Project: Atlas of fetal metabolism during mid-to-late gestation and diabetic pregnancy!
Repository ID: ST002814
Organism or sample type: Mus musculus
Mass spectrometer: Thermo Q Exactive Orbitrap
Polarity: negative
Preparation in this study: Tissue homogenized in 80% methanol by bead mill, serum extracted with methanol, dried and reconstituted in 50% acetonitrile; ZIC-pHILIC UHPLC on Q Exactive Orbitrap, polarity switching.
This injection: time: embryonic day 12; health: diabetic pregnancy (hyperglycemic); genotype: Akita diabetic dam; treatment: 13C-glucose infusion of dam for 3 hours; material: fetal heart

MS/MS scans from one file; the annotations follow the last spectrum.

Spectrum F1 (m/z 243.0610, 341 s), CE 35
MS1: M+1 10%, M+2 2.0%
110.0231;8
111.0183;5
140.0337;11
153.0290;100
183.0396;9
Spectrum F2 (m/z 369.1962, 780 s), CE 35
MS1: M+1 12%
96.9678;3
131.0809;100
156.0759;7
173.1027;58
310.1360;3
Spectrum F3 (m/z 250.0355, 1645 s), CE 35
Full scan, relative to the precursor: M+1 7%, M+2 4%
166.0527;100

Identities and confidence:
F1 (243.0610): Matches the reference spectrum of Pseudouridine. Formula C9H12N2O6, ion [M-H]-, structure OCC1OC(c2cnc(O)nc2O)C(O)C1O. Belongs to Nucleoside and nucleotide analogues.
F2 (369.1962): Ion formula C12H26N8NaO4-; adduct and structure open. Another ion of the same compound would help confirm this.
Fragment ions: 173.1027 = C4H14N4NaO2-; 156.0759 = C4H11N3NaO2-
F3 (250.0355): C8H9FNO7- fits the precursor and fragments; [M-H]- of C8H10FNO7. Structure not assigned.
Fragment ions: 166.0527 = C5H9FNO4- (loss of C3O3)
